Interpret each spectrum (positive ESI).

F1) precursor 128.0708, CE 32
51.940 56
55.054 77 C4H7+
57.045 210
58.029 37
58.065 34
82.065 999 C5H8N+
83.049 35
83.085 31
84.044 84 C4H6NO+
84.081 126 C5H10N+
85.084 83
86.060 150 C4H8NO+
96.937 44
100.076 188 C5H10NO+
102.983 29
110.061 42 C6H8NO+
112.112 38
114.948 49
128.071 882 C6H10NO2+ (precursor)
Annotation: Composition C6H10NO2+; not identified further. Likely class: Carboxylic acids and derivatives. tR 23 s.
Ranked candidates: 2,3,4,5-tetrahydropyridine-2-carboxylic acid, O=C(O)C1CCCC=N1 as [M+H]+ 0.12 | O=C(O)C1CCC(O)CN1 as [M+H-H2O]+ 0.06 | Allysine, NC(CCCC=O)C(=O)O as [M+H-H2O]+ 0.04 | other 0.78

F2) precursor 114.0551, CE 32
55.018 121 C3H3O+
58.065 138 C3H8N+
59.050 74 C3H7O+
68.050 498 C4H6N+
69.033 150 C4H5O+
69.070 322
70.065 205 C4H8N+
72.044 160 C3H6NO+
79.054 177
82.029 265 C4H4NO+
84.081 98
86.060 392 C4H8NO+
86.071 238
86.097 110
87.044 168 C4H7O2+
90.032 78
96.044 131 C5H6NO+
96.080 273
96.938 153
97.012 108
97.027 119
97.064 92
98.084 364
114.053 999
Annotation: Ion C5H8NO2+, likely [M+H]+ of C5H7NO2; structure open. tR 25 s.

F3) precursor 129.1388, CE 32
58.065 77 C3H8N+
72.081 124 C4H10N+
84.081 179 C5H10N+
112.112 999 C7H14N+
129.139 568 C7H17N2+ (precursor)
Annotation: Composition C7H17N2+; not identified further. Likely class: Organonitrogen compounds. Possibly formed in the source. tR 25 s.

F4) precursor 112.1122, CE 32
55.055 23 C4H7+
70.029 6
70.065 19 C4H8N+
84.081 183 C5H10N+
112.112 999 C7H14N+ (precursor)
Annotation: Composition C7H14N+; not identified further. Possibly formed in the source. tR 25 s.

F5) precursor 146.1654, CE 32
58.065 58 C3H8N+
72.081 999 C4H10N+
74.953 26
75.092 76 C3H11N2+
84.081 51
112.112 343
118.943 50
129.139 213 C7H17N2+
146.165 181 C7H20N3+ (precursor)
Annotation: Level 2: spermidine | C7H19N3 | [M+H]+ | NCCCCNCCCN. (Organic nitrogen compounds > Organonitrogen compounds). tR 25 s.

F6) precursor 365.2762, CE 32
58.065 46 C3H8N+
72.081 44 C4H10N+
84.081 628 C5H10N+
98.097 73 C6H12N+
110.097 27
112.112 855 C7H14N+
127.123 192 C7H15N2+
129.139 999 C7H17N2+
153.139 93 C9H17N2+
170.166 31
201.124 92
202.109 20
203.223 31
210.195 20
227.223 309 C12H27N4+
239.223 212 C13H27N4+
255.169 42
257.235 30
269.232 22
273.182 36
291.192 94 C13H27N2O5+
293.233 107
311.243 60
329.255 310 C16H33N4O3+
347.266 118 C16H35N4O4+
365.276 224 C16H37N4O5+ (precursor)
Annotation: Ion C16H37N4O5+, likely [M+H]+ of C16H36N4O5; structure open. Likely class: Organooxygen compounds. tR 25 s.

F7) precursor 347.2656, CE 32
58.066 30
72.081 48 C4H10N+
84.081 698 C5H10N+
98.096 84 C6H12N+
110.097 45 C7H12N+
112.112 733 C7H14N+
113.108 24
127.123 226 C7H15N2+
129.107 22
129.139 999 C7H17N2+
153.138 94 C9H17N2+
155.153 21
170.165 20
195.151 21
201.124 113 C9H17N2O3+
219.149 34
227.223 211 C12H27N4+
239.223 224 C13H27N4+
255.172 55 C13H23N2O3+
257.234 55 C13H29N4O+
269.233 36
273.181 116 C13H25N2O4+
293.234 128 C16H29N4O+
311.245 66 C16H31N4O2+
329.254 362 C16H33N4O3+
347.265 310 C16H35N4O4+ (precursor)
Annotation: Composition C16H35N4O4+; not identified further. tR 26 s.
Ranked candidates for C16H34N4O4 [M+H]+: OCC(O)C(O)C(O)C1=NCCCNCCCCNCCCNC1 (in silico) 0.15 | other 0.85

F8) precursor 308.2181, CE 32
58.065 59 C3H8N+
70.065 42 C4H8N+
72.081 420 C4H10N+
84.081 479 C5H10N+
98.097 148 C6H12N+
99.091 40 C5H11N2+
101.107 65 C5H13N2+
110.071 71 C5H8N3+
110.097 42 C7H12N+
111.092 42 C6H11N2+
112.112 541 C7H14N+
115.123 53 C6H15N2+
127.122 80 C7H15N2+
129.102 55 C6H13N2O+
129.139 511 C7H17N2+
146.166 74 C7H20N3+
153.138 71 C9H17N2+
158.081 58 C7H12NO3+
170.166 211 C9H20N3+
176.092 67 C7H14NO4+
182.165 80 C10H20N3+
185.129 65
188.176 66 C9H22N3O+
198.113 82 C10H16NO3+
200.176 58 C10H22N3O+
201.124 97
202.107 50
203.138 50
216.123 210 C10H18NO4+
221.150 55 C9H21N2O4+
234.134 161 C10H20NO5+
239.159 99
254.186 126 C13H24N3O2+
272.197 692 C13H26N3O3+
290.207 589 C13H28N3O4+
308.218 999 C13H30N3O5+ (precursor)
Annotation: Ion C13H30N3O5+, likely [M+H]+ of C13H29N3O5; structure open. Likely class: Organooxygen compounds. tR 27 s.

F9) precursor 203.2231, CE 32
58.065 27
72.081 21
84.081 82 C5H10N+
112.112 680
129.139 999 C7H17N2+
203.223 212 C10H27N4+ (precursor)
Annotation: Composition C10H27N4+; not identified further. Likely class: Organonitrogen compounds. tR 33 s.

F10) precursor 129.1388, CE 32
58.066 28
82.928 35
84.081 999 C5H10N+
84.944 47
100.939 49
112.112 298 C7H14N+
129.139 197 C7H17N2+ (precursor)
Annotation: Composition C7H17N2+; not identified further. Likely class: Organonitrogen compounds. Possibly formed in the source. tR 33 s.

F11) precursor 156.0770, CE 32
83.061 24
95.060 55 C5H7N2+
110.071 999 C5H8N3+
156.077 268 C6H10N3O2+ (precursor)
Annotation: Composition C6H10N3O2+; not identified further. Likely class: Carboxylic acids and derivatives. Possibly formed in the source. tR 33 s.

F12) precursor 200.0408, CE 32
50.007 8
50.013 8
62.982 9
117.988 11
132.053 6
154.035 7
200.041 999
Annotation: Unknown. tR 33 s.

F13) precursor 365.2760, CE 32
58.066 39
72.080 53 C4H10N+
84.081 608 C5H10N+
90.977 123
90.988 25
92.980 24
98.096 62 C6H12N+
110.097 25
112.112 844 C7H14N+
127.123 167 C7H15N2+
129.139 999 C7H17N2+
153.140 120 C9H17N2+
158.964 78
160.967 37
170.165 21
201.122 91
202.108 31
203.223 33
210.196 21
219.148 40
227.223 335 C12H27N4+
228.956 29
239.223 246 C13H27N4+
241.201 29
245.232 24
255.170 54 C13H23N2O3+
257.233 45 C13H29N4O+
263.221 24
273.181 34
291.191 75 C13H27N2O5+
293.233 118
296.982 28
311.244 62 C16H31N4O2+
329.256 374 C16H33N4O3+
347.264 124
365.276 233 C16H37N4O5+ (precursor)
Annotation: Ion C16H37N4O5+, likely [M+H]+ of C16H36N4O5; structure open. Likely class: Organooxygen compounds. tR 33 s.

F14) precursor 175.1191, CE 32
60.056 337
70.065 499 C4H8N+
72.081 32 C4H10N+
84.944 13
98.959 31
106.951 69
112.087 61 C5H10N3+
114.103 15 C5H12N3+
115.087 16 C5H11N2O+
116.071 500 C5H10NO2+
128.935 24
130.097 203 C5H12N3O+
157.109 29 C6H13N4O+
158.093 201 C6H12N3O2+
175.119 999 C6H15N4O2+ (precursor)
Annotation: [M+H]+, C6H14N4O2, N=C(N)NCCCC(N)C(=O)O, Arginine [level 2]. Belongs to Organic acids and derivatives > Carboxylic acids and derivatives. tR 34 s.

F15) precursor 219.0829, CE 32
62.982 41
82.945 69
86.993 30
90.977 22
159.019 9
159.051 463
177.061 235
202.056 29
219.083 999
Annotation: No confident match or formula. tR 35 s.

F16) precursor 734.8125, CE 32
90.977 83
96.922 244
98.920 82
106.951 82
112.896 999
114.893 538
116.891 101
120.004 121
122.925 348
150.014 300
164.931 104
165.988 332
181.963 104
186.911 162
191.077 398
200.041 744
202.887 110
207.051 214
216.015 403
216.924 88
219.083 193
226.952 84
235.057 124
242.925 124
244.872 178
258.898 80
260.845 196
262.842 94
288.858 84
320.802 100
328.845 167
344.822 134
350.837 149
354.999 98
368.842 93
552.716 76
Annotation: No confident match or formula. tR 36 s.

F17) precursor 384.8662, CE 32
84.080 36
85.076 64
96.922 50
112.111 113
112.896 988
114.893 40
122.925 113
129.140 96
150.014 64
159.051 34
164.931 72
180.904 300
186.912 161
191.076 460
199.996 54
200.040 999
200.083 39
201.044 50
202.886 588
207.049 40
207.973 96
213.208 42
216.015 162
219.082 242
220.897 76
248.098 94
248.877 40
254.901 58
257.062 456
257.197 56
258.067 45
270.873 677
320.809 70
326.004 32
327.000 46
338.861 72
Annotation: Unassigned. tR 36 s.

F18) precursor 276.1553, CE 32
84.044 64 C4H6NO+
84.081 999 C5H10N+
101.108 63 C5H13N2+
129.102 314 C6H13N2O+
130.053 56
130.086 388 C6H12NO2+
147.113 494 C6H15N2O2+
240.135 31
258.146 90 C11H20N3O4+
259.128 150 C11H19N2O5+
276.156 484 C11H22N3O5+ (precursor)
Annotation: C11H21N3O5, [M+H]+, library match (level 2). SMILES NC(CCCCNC(=O)CCC(N)C(=O)O)C(=O)O. Belongs to Organic acids and derivatives > Carboxylic acids and derivatives. tR 37 s.

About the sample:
Organism: Homo sapiens
Instrument: Thermo Q Exactive HF-X Orbitrap
Sample metadata: birth outcome: Not-live birth; material: seminal plasma; clinical group: low semen quality; seminal quality: LSQ; chromatography: Reversed phase; Acquity UPLC HSS T3 C18 (100 x 2.1mm, 1.8um)
Data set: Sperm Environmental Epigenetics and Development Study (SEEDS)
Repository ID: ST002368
